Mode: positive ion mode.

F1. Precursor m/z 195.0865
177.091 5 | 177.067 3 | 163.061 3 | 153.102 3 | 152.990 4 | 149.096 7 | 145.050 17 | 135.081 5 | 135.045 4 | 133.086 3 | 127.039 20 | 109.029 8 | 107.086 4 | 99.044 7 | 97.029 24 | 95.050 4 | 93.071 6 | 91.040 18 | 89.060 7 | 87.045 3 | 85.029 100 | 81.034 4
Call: Ion C7H15O6+, likely [M+H]+ of C7H14O6; structure open. Likely class: Organooxygen compounds. Confidence 0.98. Observed at 0.8 min.
Ranked candidates for C7H14O6 [M+H]+: Methyl beta-galactoside, COC1OC(CO)C(O)C(O)C1O, p=43%; 2-(hydroxymethyl)-5-methoxyoxane-3,4,5-triol, COC1(O)COC(CO)C(O)C1O, p=4%; something else, p=53%
Assigned peaks: 81.034: C5H5O+; 85.029: C4H5O2+; 89.060: C4H9O2+; 91.040: C3H7O3+; 97.029: C5H5O2+; 99.044: C5H7O2+; 109.029: C6H5O2+; 127.039: C6H7O3+; 145.050: C6H9O4+

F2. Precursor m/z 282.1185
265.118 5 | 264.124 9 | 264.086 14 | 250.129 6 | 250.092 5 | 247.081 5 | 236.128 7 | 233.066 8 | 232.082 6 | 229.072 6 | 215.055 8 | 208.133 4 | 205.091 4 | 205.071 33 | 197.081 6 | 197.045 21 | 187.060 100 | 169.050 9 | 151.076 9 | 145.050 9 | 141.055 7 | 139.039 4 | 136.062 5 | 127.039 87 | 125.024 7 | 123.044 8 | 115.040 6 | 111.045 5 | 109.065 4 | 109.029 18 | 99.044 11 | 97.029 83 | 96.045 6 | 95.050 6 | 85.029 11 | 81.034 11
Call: Ion C10H20NO8+, likely [M+NH4]+ of C10H16O8; structure open. Confidence 0.98. Observed at 0.9 min.
Assigned peaks: 81.034: C5H5O+; 85.029: C4H5O2+; 95.050: C6H7O+; 97.029: C5H5O2+; 99.044: C5H7O2+; 109.029: C6H5O2+; 109.065: C7H9O+; 111.045: C6H7O2+; 115.040: C5H7O3+; 123.044: C7H7O2+; 125.024: C6H5O3+; 127.039: C6H7O3+; 139.039: C7H7O3+; 141.055: C7H9O3+; 145.050: C6H9O4+; 151.076: C9H11O2+; 169.050: C8H9O4+; 187.060: C8H11O5+; 197.045: C9H9O5+; 205.071: C8H13O6+; 215.055: C9H11O6+; 229.072: C10H13O6+; 232.082: C9H14NO6+; 233.066: C9H13O7+; 247.081: C10H15O7+; 250.092: C9H16NO7+

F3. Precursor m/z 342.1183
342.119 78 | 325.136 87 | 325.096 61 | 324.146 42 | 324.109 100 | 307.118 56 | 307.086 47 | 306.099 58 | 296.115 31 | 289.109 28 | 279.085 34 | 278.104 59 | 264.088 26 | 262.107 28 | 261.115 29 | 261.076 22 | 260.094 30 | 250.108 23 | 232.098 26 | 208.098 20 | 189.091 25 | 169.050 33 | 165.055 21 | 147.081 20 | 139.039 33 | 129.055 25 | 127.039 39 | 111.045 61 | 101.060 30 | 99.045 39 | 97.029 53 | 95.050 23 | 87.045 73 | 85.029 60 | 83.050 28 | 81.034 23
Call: The ion is C15H20NO8+. Confidence 0.99. Observed at 2.3 min.
Assigned peaks: 81.034: C5H5O+; 83.050: C5H7O+; 85.029: C4H5O2+; 87.045: C4H7O2+; 95.050: C6H7O+; 97.029: C5H5O2+; 99.045: C5H7O2+; 101.060: C5H9O2+; 111.045: C6H7O2+; 127.039: C6H7O3+; 129.055: C6H9O3+; 139.039: C7H7O3+; 147.081: C10H11O+; 165.055: C9H9O3+; 169.050: C8H9O4+; 189.091: C12H13O2+; 208.098: C11H14NO3+; 232.098: C13H14NO3+; 250.108: C13H16NO4+; 260.094: C14H14NO4+; 261.076: C14H13O5+; 264.088: C13H14NO5+; 278.104: C14H16NO5+; 296.115: C14H18NO6+; 306.099: C15H16NO6+; 324.109: C15H18NO7+; 342.119: precursor

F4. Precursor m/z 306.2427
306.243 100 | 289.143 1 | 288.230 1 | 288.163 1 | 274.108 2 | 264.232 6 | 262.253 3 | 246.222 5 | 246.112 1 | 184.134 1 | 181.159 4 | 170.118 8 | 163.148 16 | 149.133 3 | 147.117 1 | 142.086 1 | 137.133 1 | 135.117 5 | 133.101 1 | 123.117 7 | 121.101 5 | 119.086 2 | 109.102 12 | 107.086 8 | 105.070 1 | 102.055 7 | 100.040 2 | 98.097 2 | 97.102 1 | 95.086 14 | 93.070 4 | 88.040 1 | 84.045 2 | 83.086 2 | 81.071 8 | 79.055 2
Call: The ion is C19H32NO2+. Confidence 0.99. Observed at 6.6 min.
Assigned peaks: 79.055: C6H7+; 81.071: C6H9+; 83.086: C6H11+; 84.045: C4H6NO+; 88.040: C3H6NO2+; 93.070: C7H9+; 95.086: C7H11+; 97.102: C7H13+; 98.097: C6H12N+; 100.040: C4H6NO2+; 102.055: C4H8NO2+; 105.070: C8H9+; 107.086: C8H11+; 109.102: C8H13+; 119.086: C9H11+; 121.101: C9H13+; 123.117: C9H15+; 133.101: C10H13+; 135.117: C10H15+; 137.133: C10H17+; 142.086: C7H12NO2+; 147.117: C11H15+; 149.133: C11H17+; 163.148: C12H19+; 170.118: C9H16NO2+; 181.159: C12H21O+; 184.134: C10H18NO2+; 246.222: C17H28N+; 262.253: C18H32N+; 264.232: C17H30NO+; 306.243: precursor

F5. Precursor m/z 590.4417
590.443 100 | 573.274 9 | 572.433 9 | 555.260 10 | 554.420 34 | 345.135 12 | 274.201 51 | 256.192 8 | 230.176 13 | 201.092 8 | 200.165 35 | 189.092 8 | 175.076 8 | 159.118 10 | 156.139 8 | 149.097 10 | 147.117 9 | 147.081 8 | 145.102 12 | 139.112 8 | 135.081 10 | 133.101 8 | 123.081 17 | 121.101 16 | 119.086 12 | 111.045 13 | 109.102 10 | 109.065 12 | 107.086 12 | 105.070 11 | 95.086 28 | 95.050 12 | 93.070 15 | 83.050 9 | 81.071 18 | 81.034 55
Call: The ion is C35H60NO6+. Confidence 0.95. Observed at 8.5 min.
Assigned peaks: 81.034: C5H5O+; 81.071: C6H9+; 83.050: C5H7O+; 93.070: C7H9+; 95.050: C6H7O+; 95.086: C7H11+; 105.070: C8H9+; 107.086: C8H11+; 109.065: C7H9O+; 109.102: C8H13+; 111.045: C6H7O2+; 119.086: C9H11+; 121.101: C9H13+; 123.081: C8H11O+; 133.101: C10H13+; 135.081: C9H11O+; 139.112: C9H15O+; 145.102: C11H13+; 147.081: C10H11O+; 147.117: C11H15+; 149.097: C10H13O+; 156.139: C9H18NO+; 159.118: C12H15+; 175.076: C11H11O2+; 189.092: C12H13O2+; 200.165: C11H22NO2+; 201.092: C13H13O2+; 230.176: C12H24NO3+; 256.192: C14H26NO3+; 274.201: C14H28NO4+; 572.433: C35H58NO5+; 590.443: precursor

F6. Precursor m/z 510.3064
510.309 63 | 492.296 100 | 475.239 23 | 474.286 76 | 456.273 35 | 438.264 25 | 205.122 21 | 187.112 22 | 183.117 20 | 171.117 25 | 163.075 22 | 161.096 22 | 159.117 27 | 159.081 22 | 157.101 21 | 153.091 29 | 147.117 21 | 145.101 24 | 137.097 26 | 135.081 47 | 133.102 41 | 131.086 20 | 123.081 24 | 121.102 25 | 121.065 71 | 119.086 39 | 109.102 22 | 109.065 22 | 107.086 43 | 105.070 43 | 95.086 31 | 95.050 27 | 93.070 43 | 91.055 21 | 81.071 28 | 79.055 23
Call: The ion is C27H44NO8+. Confidence 1.00. Observed at 8.7 min.
Assigned peaks: 79.055: C6H7+; 81.071: C6H9+; 91.055: C7H7+; 93.070: C7H9+; 95.050: C6H7O+; 95.086: C7H11+; 105.070: C8H9+; 107.086: C8H11+; 109.065: C7H9O+; 109.102: C8H13+; 119.086: C9H11+; 121.065: C8H9O+; 121.102: C9H13+; 123.081: C8H11O+; 131.086: C10H11+; 133.102: C10H13+; 135.081: C9H11O+; 137.097: C9H13O+; 145.101: C11H13+; 147.117: C11H15+; 153.091: C9H13O2+; 157.101: C12H13+; 159.081: C11H11O+; 159.117: C12H15+; 161.096: C11H13O+; 163.075: C10H11O2+; 171.117: C13H15+; 183.117: C14H15+; 187.112: C13H15O+; 438.264: C27H36NO4+; 456.273: C24H40O8+•; 474.286: C27H40NO6+; 492.296: C27H42NO7+; 510.309: precursor

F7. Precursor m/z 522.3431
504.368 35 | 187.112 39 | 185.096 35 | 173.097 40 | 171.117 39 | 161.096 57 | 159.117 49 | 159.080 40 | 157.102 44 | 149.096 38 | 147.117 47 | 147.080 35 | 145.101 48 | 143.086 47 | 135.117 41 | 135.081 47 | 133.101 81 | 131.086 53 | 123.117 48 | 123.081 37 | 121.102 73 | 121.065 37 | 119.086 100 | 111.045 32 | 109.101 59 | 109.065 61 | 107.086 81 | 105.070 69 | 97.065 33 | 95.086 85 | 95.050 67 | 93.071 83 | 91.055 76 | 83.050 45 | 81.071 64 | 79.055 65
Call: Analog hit: [(2E,6Z,10Z)-7,11-bis(acetyloxymethyl)-3,15-dimethylhexadeca-2,6,10,14-tetraenyl] acetate | CC(=O)OCC=C(C)CCC=C(CCC=C(CCC=C(C)C)COC(C)=O)COC(C)=O | [M+NH4]+ | delta +56.0262 | +C3H4O. Ion C29H48NO7+, neutral C29H44O7. Treat the relationship as a lead only. Observed at 9.8 min.
Assigned peaks: 79.055: C6H7+; 81.071: C6H9+; 83.050: C5H7O+; 91.055: C7H7+; 93.071: C7H9+; 95.050: C6H7O+; 95.086: C7H11+; 97.065: C6H9O+; 105.070: C8H9+; 107.086: C8H11+; 109.065: C7H9O+; 109.101: C8H13+; 119.086: C9H11+; 121.065: C8H9O+; 121.102: C9H13+; 123.081: C8H11O+; 131.086: C10H11+; 133.101: C10H13+; 135.081: C9H11O+; 135.117: C10H15+; 143.086: C11H11+; 145.101: C11H13+; 147.080: C10H11O+; 147.117: C11H15+; 149.096: C10H13O+; 157.102: C12H13+; 159.117: C12H15+; 161.096: C11H13O+; 171.117: C13H15+; 173.097: C12H13O+; 185.096: C13H13O+; 187.112: C13H15O+

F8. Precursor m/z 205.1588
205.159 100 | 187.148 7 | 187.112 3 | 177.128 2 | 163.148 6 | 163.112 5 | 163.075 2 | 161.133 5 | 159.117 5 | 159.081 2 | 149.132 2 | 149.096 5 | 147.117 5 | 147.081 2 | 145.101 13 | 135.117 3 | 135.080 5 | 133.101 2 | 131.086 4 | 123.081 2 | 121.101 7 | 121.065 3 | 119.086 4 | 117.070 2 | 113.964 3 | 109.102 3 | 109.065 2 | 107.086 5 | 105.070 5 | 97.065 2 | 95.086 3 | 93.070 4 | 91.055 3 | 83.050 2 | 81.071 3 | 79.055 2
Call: The ion is C14H21O+. Confidence 1.00. Observed at 10.2 min.
Assigned peaks: 79.055: C6H7+; 81.071: C6H9+; 83.050: C5H7O+; 91.055: C7H7+; 93.070: C7H9+; 95.086: C7H11+; 97.065: C6H9O+; 105.070: C8H9+; 107.086: C8H11+; 109.065: C7H9O+; 109.102: C8H13+; 117.070: C9H9+; 119.086: C9H11+; 121.065: C8H9O+; 121.101: C9H13+; 123.081: C8H11O+; 131.086: C10H11+; 133.101: C10H13+; 135.080: C9H11O+; 135.117: C10H15+; 145.101: C11H13+; 147.081: C10H11O+; 147.117: C11H15+; 149.096: C10H13O+; 149.132: C11H17+; 159.117: C12H15+; 161.133: C12H17+; 163.112: C11H15O+; 163.148: C12H19+; 177.128: C12H17O+; 187.148: C14H19+; 205.159: precursor

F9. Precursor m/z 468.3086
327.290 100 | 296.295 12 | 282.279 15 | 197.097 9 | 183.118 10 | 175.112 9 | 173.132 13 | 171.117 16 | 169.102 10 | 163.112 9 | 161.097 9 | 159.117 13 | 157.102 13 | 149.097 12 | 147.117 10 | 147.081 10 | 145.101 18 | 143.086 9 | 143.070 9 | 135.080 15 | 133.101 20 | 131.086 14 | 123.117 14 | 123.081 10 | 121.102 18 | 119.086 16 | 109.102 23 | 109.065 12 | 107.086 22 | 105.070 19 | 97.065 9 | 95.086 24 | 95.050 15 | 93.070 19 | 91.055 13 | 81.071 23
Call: The ion is C22H47NO7P+. Likely class: Glycerophospholipids. Confidence 1.00. Observed at 10.4 min.
Assigned peaks: 81.071: C6H9+; 91.055: C7H7+; 93.070: C7H9+; 95.050: C6H7O+; 95.086: C7H11+; 97.065: C6H9O+; 105.070: C8H9+; 107.086: C8H11+; 109.065: C7H9O+; 109.102: C8H13+; 119.086: C9H11+; 121.102: C9H13+; 123.081: C8H11O+; 123.117: C9H15+; 131.086: C10H11+; 133.101: C10H13+; 135.080: C9H11O+; 143.070: C7H11O3+; 143.086: C11H11+; 145.101: C11H13+; 147.081: C10H11O+; 147.117: C11H15+; 149.097: C10H13O+; 157.102: C12H13+; 159.117: C12H15+; 161.097: C11H13O+; 163.112: C11H15O+; 169.102: C13H13+; 171.117: C13H15+; 173.132: C13H17+; 175.112: C12H15O+; 183.118: C14H15+; 197.097: C14H13O+; 296.295: C19H38NO+; 327.290: C20H39O3+

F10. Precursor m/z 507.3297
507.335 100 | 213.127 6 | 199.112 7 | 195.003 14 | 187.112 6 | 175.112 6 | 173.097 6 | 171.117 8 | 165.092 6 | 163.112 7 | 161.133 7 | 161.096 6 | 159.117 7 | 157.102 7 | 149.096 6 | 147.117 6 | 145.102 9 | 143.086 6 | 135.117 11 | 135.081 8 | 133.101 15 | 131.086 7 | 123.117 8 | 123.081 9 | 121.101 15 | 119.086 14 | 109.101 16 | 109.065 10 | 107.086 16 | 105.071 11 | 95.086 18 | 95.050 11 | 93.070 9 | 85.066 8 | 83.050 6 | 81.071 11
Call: Formula C29H46O7 ([M+H]+), rings plus double bonds: 7. No structure assigned. Observed at 10.7 min.
Assigned peaks: 81.071: C6H9+; 83.050: C5H7O+; 85.066: C5H9O+; 93.070: C7H9+; 95.050: C6H7O+; 95.086: C7H11+; 105.071: C8H9+; 107.086: C8H11+; 109.065: C7H9O+; 109.101: C8H13+; 119.086: C9H11+; 121.101: C9H13+; 123.081: C8H11O+; 123.117: C9H15+; 131.086: C10H11+; 133.101: C10H13+; 135.081: C9H11O+; 135.117: C10H15+; 143.086: C11H11+; 145.102: C11H13+; 147.117: C11H15+; 149.096: C10H13O+; 157.102: C12H13+; 159.117: C12H15+; 161.096: C11H13O+; 161.133: C12H17+; 163.112: C11H15O+; 165.092: C10H13O2+; 171.117: C13H15+; 173.097: C12H13O+; 175.112: C12H15O+; 187.112: C13H15O+; 199.112: C14H15O+; 213.127: C15H17O+; 507.335: precursor

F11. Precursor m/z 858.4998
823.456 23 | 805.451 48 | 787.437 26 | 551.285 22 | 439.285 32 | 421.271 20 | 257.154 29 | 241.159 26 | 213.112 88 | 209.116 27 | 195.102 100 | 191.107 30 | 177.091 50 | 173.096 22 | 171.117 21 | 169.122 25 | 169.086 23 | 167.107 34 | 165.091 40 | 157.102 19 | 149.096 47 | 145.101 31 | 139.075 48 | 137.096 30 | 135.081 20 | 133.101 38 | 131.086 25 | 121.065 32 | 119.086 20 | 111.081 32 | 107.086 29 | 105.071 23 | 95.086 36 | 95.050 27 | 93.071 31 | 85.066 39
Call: Ion C47H72NO13+, likely [M+NH4]+ of C47H68O13; structure open. Confidence 0.99. Observed at 10.9 min.
Assigned peaks: 85.066: C5H9O+; 93.071: C7H9+; 95.050: C6H7O+; 95.086: C7H11+; 105.071: C8H9+; 107.086: C8H11+; 111.081: C7H11O+; 119.086: C9H11+; 121.065: C8H9O+; 131.086: C10H11+; 133.101: C10H13+; 135.081: C9H11O+; 137.096: C9H13O+; 139.075: C8H11O2+; 145.101: C11H13+; 149.096: C10H13O+; 157.102: C12H13+; 165.091: C10H13O2+; 167.107: C10H15O2+; 169.086: C9H13O3+; 171.117: C13H15+; 173.096: C12H13O+; 177.091: C11H13O2+; 191.107: C12H15O2+; 195.102: C11H15O3+; 241.159: C17H21O+; 257.154: C17H21O2+; 439.285: C28H39O4+

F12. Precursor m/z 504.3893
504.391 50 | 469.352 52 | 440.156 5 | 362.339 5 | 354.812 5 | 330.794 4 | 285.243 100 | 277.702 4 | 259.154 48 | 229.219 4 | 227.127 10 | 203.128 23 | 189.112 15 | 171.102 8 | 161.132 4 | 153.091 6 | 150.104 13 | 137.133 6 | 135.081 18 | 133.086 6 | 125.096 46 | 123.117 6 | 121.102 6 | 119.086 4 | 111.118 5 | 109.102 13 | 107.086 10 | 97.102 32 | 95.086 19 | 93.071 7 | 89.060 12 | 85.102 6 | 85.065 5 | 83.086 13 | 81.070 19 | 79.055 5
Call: Tentative composition C27H54NO7+. Observed at 11.4 min.
Assigned peaks: 79.055: C6H7+; 81.070: C6H9+; 83.086: C6H11+; 85.065: C5H9O+; 85.102: C6H13+; 93.071: C7H9+; 95.086: C7H11+; 97.102: C7H13+; 107.086: C8H11+; 109.102: C8H13+; 111.118: C8H15+; 119.086: C9H11+; 121.102: C9H13+; 123.117: C9H15+; 125.096: C8H13O+; 135.081: C9H11O+; 137.133: C10H17+; 150.104: C10H14O+•; 153.091: C9H13O2+; 161.132: C12H17+; 171.102: C9H15O3+; 189.112: C9H17O4+; 203.128: C10H19O4+; 259.154: C13H23O5+; 285.243: C17H33O3+; 504.391: precursor

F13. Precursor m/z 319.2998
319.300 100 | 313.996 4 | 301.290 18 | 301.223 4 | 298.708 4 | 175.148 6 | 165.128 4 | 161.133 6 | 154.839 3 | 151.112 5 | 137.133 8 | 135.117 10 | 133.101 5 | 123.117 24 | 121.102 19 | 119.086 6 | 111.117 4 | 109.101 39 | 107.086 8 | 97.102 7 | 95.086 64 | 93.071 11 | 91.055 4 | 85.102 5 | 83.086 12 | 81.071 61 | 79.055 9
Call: The ion is C22H39O+. Confidence 1.00. Observed at 12.2 min.
Assigned peaks: 79.055: C6H7+; 81.071: C6H9+; 83.086: C6H11+; 85.102: C6H13+; 91.055: C7H7+; 93.071: C7H9+; 95.086: C7H11+; 97.102: C7H13+; 107.086: C8H11+; 109.101: C8H13+; 111.117: C8H15+; 119.086: C9H11+; 121.102: C9H13+; 123.117: C9H15+; 133.101: C10H13+; 135.117: C10H15+; 137.133: C10H17+; 151.112: C10H15O+; 161.133: C12H17+; 165.128: C11H17O+; 301.290: C22H37+; 319.300: precursor

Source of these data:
Source given for the study: environmental samples
MS platform: Q Exactive
Preparation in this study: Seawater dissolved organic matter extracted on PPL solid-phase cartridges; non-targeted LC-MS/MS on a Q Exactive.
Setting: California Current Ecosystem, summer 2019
Extract: PPL solid-phase extraction
Material: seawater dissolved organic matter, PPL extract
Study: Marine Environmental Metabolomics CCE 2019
